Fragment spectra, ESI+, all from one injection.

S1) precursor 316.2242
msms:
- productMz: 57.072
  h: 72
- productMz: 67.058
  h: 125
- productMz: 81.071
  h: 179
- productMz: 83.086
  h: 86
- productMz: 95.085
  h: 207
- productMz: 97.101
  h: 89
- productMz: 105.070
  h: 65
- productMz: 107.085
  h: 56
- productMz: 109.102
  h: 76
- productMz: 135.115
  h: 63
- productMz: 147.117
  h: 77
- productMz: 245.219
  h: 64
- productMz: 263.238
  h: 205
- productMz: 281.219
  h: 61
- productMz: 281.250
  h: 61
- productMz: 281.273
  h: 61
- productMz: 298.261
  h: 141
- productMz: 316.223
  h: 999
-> Composition C18H31NNaO2+; not identified further. This ion alone may not settle the call. Confidence 0.98. tR 393 s.

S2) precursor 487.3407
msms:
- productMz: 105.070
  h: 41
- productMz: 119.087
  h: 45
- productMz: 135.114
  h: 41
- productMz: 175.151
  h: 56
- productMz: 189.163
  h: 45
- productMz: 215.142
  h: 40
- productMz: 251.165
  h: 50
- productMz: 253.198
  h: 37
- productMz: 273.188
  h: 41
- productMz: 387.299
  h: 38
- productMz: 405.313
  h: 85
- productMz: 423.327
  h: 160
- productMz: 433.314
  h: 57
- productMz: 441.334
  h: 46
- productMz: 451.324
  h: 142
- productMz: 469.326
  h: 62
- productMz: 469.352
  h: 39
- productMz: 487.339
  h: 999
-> Composition C30H47O5+; not identified further. Confidence 0.99. tR 395 s.
Chance of each structure for C30H46O5 [M+H]+: 2alpha,19alpha-Dihydroxy-3-oxo-urs-12-en-28-oic acid, CC1CCC2(C(=O)O)CCC3(C)C(=CCC4C5(C)CC(O)C(=O)C(C)(C)C5CCC43C)C2C1(C)O (0.14); Quillaic acid, CC1(C)CCC2(C(=O)O)C(O)CC3(C)C(=CCC4C5(C)CCC(O)C(C)(C=O)C5CCC43C)C2C1 (0.04); none of these (0.82)

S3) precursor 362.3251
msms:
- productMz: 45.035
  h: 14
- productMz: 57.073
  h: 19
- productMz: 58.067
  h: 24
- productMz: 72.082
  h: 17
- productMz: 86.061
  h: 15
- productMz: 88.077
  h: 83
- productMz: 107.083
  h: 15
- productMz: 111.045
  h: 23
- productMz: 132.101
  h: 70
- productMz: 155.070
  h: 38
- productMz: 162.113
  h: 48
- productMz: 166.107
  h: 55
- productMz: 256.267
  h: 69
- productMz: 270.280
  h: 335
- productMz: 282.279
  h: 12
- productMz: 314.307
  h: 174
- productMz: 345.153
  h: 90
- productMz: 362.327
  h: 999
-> Assigned ions: 314.307 C19H40NO2+, 270.280 C17H36NO+, 88.077 C4H10NO+. Composition C20H44NO4+; not identified further. Confidence 0.99. tR 400 s.

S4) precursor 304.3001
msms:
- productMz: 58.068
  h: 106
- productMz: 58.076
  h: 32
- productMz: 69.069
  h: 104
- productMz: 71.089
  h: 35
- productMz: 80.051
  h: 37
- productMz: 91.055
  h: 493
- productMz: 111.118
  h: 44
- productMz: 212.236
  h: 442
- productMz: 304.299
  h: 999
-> Composition C21H38N+; not identified further. Likely class: Benzene and substituted derivatives. Confidence 1.00. tR 402 s.

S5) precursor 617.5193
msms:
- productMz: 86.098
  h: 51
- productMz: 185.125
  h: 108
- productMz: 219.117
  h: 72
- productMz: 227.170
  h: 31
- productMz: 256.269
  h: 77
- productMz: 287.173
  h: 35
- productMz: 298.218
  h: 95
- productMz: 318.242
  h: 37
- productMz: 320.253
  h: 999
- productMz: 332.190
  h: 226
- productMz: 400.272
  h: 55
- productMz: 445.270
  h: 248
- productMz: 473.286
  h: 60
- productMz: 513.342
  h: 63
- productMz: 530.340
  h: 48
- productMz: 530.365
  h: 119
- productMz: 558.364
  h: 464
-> Composition C36H70N2NaO4+; not identified further. This ion alone may not settle the call. Confidence 0.93. tR 402 s.

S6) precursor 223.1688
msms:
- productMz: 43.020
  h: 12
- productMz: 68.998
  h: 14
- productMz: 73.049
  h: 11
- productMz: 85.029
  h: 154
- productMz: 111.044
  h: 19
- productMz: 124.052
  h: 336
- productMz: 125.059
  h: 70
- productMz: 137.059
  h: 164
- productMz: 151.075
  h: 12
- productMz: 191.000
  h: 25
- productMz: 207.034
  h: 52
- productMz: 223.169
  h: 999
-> Assigned ions: 137.059 C8H9O2+, 125.059 C7H9O2+, 111.044 C6H7O2+, 85.029 C4H5O2+. C14H23O2+; most likely C14H22O2 as [M+H]+. No structure assigned. Confidence 0.99. tR 407 s.

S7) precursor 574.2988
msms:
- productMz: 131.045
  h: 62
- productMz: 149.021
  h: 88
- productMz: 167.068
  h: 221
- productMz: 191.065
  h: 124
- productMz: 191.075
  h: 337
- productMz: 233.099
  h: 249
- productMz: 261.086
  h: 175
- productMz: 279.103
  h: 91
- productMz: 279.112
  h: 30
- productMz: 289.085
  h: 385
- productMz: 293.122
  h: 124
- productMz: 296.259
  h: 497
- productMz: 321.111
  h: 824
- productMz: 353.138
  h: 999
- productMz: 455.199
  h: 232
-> Fragments: 353.138 C21H21O5+, 296.259 C18H34NO2+, 293.122 C12H21O8+, 289.085 C19H13O3+. Composition C31H44NO9+; not identified further. Likely class: 2-arylbenzofuran flavonoids. Confidence 0.98. tR 414 s.

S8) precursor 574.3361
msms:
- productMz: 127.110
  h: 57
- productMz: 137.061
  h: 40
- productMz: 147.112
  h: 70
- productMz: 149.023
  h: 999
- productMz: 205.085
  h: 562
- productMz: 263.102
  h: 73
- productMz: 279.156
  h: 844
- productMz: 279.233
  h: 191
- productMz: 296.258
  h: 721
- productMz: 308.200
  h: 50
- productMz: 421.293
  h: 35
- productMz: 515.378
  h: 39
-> C32H48NO8+; most likely C16H22O4 as [2M+NH4]+. No structure assigned. Likely class: Benzene and substituted derivatives. This ion alone may not settle the call. Confidence 0.92. tR 422 s.

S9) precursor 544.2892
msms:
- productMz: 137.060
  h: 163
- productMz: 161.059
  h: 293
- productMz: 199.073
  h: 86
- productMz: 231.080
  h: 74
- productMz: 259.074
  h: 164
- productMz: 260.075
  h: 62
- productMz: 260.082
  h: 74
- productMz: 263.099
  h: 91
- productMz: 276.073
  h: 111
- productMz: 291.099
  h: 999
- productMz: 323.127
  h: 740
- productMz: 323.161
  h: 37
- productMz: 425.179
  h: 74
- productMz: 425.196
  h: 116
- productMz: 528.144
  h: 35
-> Main product ions: 323.127 C20H19O4+, 291.099 C19H15O3+. C30H42NO8+; most likely C30H38O8 as [M+NH4]+. No structure assigned. Likely class: 2-arylbenzofuran flavonoids. Confidence 0.97. tR 423 s.
Chance of each structure for C30H38O8 [M+NH4]+: COc1cc(C2Oc3c(OC)cc(C=CCOC(=O)CC(C)C)cc3C2COC(=O)CC(C)C)ccc1O (0.49); none of these (0.51)

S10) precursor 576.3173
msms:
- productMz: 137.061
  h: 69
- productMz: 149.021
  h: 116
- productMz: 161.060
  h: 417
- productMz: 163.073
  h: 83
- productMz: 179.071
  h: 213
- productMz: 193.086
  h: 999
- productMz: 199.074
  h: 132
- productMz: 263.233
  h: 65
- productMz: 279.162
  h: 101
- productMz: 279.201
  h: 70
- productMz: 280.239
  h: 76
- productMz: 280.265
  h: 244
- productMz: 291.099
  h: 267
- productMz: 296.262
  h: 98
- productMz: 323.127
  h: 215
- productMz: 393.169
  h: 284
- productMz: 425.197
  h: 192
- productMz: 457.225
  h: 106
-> Composition C31H46NO9+; not identified further. Confidence 0.99. tR 426 s.

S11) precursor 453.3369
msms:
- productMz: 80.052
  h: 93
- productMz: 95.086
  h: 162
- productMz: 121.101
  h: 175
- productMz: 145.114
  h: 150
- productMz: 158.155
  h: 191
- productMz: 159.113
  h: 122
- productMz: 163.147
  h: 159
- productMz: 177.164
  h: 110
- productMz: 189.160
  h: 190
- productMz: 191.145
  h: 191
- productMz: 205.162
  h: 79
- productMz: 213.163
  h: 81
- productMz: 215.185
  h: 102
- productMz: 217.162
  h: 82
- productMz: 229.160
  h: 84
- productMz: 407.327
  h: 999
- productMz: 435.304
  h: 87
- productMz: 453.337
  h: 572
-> Main product ions: 407.327 C29H43O+, 191.145 C13H19O+, 177.164 C13H21+, 163.147 C12H19+, 121.101 C9H13+, 95.086 C7H11+. Composition C30H45O3+; not identified further. Confidence 0.97. tR 428 s.

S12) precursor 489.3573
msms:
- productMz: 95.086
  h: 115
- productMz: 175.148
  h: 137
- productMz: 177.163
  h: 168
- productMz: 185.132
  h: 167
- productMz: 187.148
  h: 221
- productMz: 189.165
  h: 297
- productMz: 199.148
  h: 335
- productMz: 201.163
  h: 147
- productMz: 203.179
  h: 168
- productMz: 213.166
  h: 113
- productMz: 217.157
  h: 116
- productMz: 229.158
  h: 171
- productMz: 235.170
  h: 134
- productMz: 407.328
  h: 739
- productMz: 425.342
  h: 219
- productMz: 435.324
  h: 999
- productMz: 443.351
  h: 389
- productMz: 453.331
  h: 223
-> Fragments: 435.324 C30H43O2+, 425.342 C29H45O2+, 407.328 C29H43O+, 199.148 C15H19+, 189.165 C14H21+, 187.148 C14H19+. Level 3: related to the [M+H]+ ion of a known compound, CC1CCC2(C(=O)O)CCC3(C)C(=CCC4C5(C)C(O)C(O)C(O)C(C)(C)C5CCC43C)C2C1(C)O, with -O (-15.9949 Da). Likely C30H48O5, observed as [M+H]+. The formula is firmer than the structure. tR 429 s.

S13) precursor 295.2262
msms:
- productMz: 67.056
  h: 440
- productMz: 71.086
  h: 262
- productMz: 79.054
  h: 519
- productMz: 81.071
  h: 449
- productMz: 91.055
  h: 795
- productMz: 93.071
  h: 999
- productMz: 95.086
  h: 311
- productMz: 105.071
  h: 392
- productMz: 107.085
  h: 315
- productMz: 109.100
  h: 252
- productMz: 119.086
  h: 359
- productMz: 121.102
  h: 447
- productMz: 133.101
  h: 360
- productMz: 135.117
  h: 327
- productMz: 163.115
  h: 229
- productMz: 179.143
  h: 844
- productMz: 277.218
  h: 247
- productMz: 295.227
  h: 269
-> Composition C18H31O3+; not identified further. Confidence 1.00. tR 432 s.

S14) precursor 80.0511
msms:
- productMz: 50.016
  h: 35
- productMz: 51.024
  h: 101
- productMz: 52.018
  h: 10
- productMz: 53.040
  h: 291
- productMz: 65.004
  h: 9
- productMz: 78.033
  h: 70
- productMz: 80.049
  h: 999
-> Composition C5H6N+; not identified further. Likely class: Pyridines and derivatives. Confidence 0.91. tR 433 s.

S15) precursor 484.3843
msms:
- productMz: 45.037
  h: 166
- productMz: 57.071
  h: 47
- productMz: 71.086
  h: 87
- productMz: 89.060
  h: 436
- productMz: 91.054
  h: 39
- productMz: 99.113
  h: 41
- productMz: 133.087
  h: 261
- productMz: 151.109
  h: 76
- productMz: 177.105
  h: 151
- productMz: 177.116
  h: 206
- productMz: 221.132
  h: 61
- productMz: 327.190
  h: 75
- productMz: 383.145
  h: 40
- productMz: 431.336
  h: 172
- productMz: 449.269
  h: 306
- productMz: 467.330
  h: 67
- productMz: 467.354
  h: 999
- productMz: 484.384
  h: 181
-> Peaks explained: 467.354 C24H51O8+, 431.336 C24H47O6+, 133.087 C6H13O3+, 89.060 C4H9O2+, 71.086 C5H11+, 57.071 C4H9+. Composition C24H54NO8+; not identified further. Likely class: Organooxygen compounds. Confidence 0.99. tR 433 s.

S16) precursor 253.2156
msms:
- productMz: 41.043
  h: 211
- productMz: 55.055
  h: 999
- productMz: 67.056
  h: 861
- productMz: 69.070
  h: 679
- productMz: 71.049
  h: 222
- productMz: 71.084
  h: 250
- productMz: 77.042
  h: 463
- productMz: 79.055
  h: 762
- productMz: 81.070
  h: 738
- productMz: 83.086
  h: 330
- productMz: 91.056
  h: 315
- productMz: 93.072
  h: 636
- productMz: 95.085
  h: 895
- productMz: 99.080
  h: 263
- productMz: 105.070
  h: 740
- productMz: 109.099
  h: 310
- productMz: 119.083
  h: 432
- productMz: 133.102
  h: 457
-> Peaks explained: 105.070 C8H9+, 95.085 C7H11+, 79.055 C6H7+, 55.055 C4H7+. Composition C16H29O2+; not identified further. Confidence 1.00. tR 434 s.

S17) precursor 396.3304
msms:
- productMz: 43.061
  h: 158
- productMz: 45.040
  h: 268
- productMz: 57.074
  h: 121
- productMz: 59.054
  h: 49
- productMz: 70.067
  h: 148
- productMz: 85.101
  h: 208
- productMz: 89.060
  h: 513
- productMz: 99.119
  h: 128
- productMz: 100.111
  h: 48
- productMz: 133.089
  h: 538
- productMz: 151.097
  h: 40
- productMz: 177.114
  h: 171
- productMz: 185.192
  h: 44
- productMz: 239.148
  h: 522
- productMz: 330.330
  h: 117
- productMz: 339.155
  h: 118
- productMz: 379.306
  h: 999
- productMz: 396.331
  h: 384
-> Fragments: 379.306 C20H43O6+, 239.148 C10H23O6+, 89.060 C4H9O2+, 85.101 C6H13+. Composition C20H46NO6+; not identified further. Likely class: Organooxygen compounds. Confidence 0.99. tR 436 s.

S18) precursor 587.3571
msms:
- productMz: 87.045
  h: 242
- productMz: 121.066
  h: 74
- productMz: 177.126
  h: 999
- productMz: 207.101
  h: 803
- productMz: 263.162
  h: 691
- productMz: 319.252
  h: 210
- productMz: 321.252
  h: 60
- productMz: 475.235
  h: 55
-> Fragment formulas: 263.162 C16H23O3+, 207.101 C12H15O3+, 177.126 C12H17O+, 87.045 C4H7O2+. [M+H]+ of C34H50O8; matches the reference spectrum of Cc1cc(CCC(=O)OCCOCCOCCOC(=O)CCc2cc(C)c(O)c(C(C)(C)C)c2)cc(C(C)(C)C)c1O. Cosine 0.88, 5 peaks. tR 437 s.

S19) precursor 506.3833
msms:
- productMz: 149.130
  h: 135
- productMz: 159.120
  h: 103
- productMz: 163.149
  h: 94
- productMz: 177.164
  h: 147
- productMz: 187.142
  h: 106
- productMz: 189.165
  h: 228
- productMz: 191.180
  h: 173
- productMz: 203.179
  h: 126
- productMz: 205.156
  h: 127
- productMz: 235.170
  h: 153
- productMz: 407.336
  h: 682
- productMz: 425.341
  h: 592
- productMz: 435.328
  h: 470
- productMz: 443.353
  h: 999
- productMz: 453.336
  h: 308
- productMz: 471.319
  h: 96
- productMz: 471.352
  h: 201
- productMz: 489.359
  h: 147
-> Composition C30H52NO5+; not identified further. Confidence 0.99. tR 438 s.

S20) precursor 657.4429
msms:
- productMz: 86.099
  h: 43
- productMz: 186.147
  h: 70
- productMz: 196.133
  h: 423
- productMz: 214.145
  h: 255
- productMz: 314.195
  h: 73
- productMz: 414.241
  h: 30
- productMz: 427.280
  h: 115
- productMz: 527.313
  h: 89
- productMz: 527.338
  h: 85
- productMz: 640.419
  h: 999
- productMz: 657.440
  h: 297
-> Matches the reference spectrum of Enniatin B. Formula C33H57N3O9, ion [M+NH4]+, structure C(C)(C)C1C(=O)OC(C(C)C)C(=O)N(C)C(C(C)C)C(=O)OC(C(C)C)C(=O)N(C)C(C(C)C)C(=O)OC(C(C)C)C(=O)N1C. Compound class: Organic acids and derivatives / Peptidomimetics. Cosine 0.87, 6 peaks. tR 438 s.

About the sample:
Source given for the study: unidentified soil organisms
Instrument: TripleTOF 5600
Method: positive mode, TripleTOF 5600
Material: soil
Title: Nitrogen deposition soil samples
Accession: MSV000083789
